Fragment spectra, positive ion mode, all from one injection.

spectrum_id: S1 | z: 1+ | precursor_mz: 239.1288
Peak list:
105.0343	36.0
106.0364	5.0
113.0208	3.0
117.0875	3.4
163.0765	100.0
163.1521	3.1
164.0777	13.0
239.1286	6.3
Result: Ion C13H19O4+, likely [M+H]+ of C13H18O4; structure open. tR 4.0 min.
Fragment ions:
  105.0343 C7H5O+
  163.0765 C10H11O2+ (C3H8O2 lost)
  239.1286 C13H19O4+ precursor
Candidates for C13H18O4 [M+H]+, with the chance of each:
  1-(2-hydroxypropoxy)propan-2-yl benzoate, CC(O)COCC(C)OC(=O)c1ccccc1, p=30%
  3-(3-hydroxypropoxy)propyl benzoate, O=C(OCCCOCCCO)c1ccccc1, p=12%
  2-(2-hydroxypropoxy)propyl benzoate, CC(O)COC(C)COC(=O)c1ccccc1, p=6%
  1-(1-hydroxypropan-2-yloxy)propan-2-yl benzoate, CC(CO)OCC(C)OC(=O)c1ccccc1, p=6%
  2-(1-hydroxypropan-2-yloxy)propyl benzoate, CC(CO)OC(C)COC(=O)c1ccccc1, p=3%
  not listed, p=43%

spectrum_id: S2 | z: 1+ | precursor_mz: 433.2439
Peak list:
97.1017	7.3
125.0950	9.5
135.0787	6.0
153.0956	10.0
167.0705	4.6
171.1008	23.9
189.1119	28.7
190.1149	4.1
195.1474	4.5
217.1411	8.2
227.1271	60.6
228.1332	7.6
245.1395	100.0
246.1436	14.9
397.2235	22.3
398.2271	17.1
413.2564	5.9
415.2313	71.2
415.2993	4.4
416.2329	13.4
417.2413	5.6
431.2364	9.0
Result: Tentative composition C21H37O9+. tR 4.3 min.
Fragment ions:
  97.1017 C7H13+
  125.0950 C8H13O+
  135.0787 C9H11O+
  167.0705 C9H11O3+
  171.1008 C9H15O3+
  189.1119 C9H17O4+
  217.1411 C11H21O4+
  227.1271 C12H19O4+
  245.1395 C12H21O5+
  397.2235 C21H33O7+ (2 H2O lost)
  415.2313 C21H35O8+ (H2O lost)

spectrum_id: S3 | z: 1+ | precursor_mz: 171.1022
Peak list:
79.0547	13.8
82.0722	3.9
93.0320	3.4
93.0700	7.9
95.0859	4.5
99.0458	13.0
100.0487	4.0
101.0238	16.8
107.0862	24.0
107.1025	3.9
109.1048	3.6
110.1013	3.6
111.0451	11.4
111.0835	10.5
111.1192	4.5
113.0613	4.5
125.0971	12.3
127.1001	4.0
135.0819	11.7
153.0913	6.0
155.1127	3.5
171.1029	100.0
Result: Ion formula C9H15O3+; adduct and structure open. tR 4.0 min.
Fragment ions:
  79.0547 C6H7+ (C3H8O3 lost)
  93.0320 C6H5O+ (C3H10O2 lost)
  93.0700 C7H9+ (C2H6O3 lost)
  95.0859 C7H11+ (C2H4O3 lost)
  99.0458 C5H7O2+ (C4H8O lost)
  101.0238 C4H5O3+ (C5H10 lost)
  107.0862 C8H11+ (CH2O2 + H2O lost)
  111.0451 C6H7O2+ (C3H8O lost)
  113.0613 C6H9O2+ (C3H6O lost)
  125.0971 C8H13O+ (CH2O2 lost)
  135.0819 C9H11O+ (2 H2O lost)
  153.0913 C9H13O2+ (H2O lost)
  171.1029 C9H15O3+ precursor

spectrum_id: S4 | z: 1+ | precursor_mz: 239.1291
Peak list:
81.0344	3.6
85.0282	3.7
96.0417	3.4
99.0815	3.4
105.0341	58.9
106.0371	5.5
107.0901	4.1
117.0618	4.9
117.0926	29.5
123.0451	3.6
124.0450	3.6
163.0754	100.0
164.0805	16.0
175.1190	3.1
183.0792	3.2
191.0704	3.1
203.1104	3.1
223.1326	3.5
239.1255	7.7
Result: Ion C13H19O4+, likely [M+H]+ of C13H18O4; structure open. tR 4.1 min.
Fragment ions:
  105.0341 C7H5O+
  117.0926 C6H13O2+
  163.0754 C10H11O2+ (C3H8O2 lost)
  239.1255 C13H19O4+ precursor
Candidates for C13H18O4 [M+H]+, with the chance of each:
  1-(2-hydroxypropoxy)propan-2-yl benzoate, CC(O)COCC(C)OC(=O)c1ccccc1, p=30%
  3-(3-hydroxypropoxy)propyl benzoate, O=C(OCCCOCCCO)c1ccccc1, p=12%
  2-(2-hydroxypropoxy)propyl benzoate, CC(O)COC(C)COC(=O)c1ccccc1, p=6%
  1-(1-hydroxypropan-2-yloxy)propan-2-yl benzoate, CC(CO)OCC(C)OC(=O)c1ccccc1, p=6%
  2-(1-hydroxypropan-2-yloxy)propyl benzoate, CC(CO)OC(C)COC(=O)c1ccccc1, p=3%
  not listed, p=43%

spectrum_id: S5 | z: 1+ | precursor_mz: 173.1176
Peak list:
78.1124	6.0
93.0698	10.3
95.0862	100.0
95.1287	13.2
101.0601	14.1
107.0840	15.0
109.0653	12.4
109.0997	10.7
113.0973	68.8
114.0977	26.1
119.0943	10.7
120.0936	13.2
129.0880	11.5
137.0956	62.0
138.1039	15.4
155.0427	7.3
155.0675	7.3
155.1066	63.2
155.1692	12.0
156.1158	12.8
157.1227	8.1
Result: Ion formula C9H17O3+; adduct and structure open. tR 3.6 min.
Fragment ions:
  93.0698 C7H9+ (C2H8O3 lost)
  95.0862 C7H11+ (C2H6O3 lost)
  101.0601 C5H9O2+ (C4H8O lost)
  107.0840 C8H11+ (CH6O3 lost)
  109.0653 C7H9O+ (C2H8O2 lost)
  109.0997 C8H13+ (CH2O2 + H2O lost)
  113.0973 C7H13O+ (C2H4O2 lost)
  137.0956 C9H13O+ (2 H2O lost)
  155.1066 C9H15O2+ (H2O lost)

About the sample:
Instrument: maXis
Run type: blank
Method: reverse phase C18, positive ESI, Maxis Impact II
Title: Lululemon clothes study
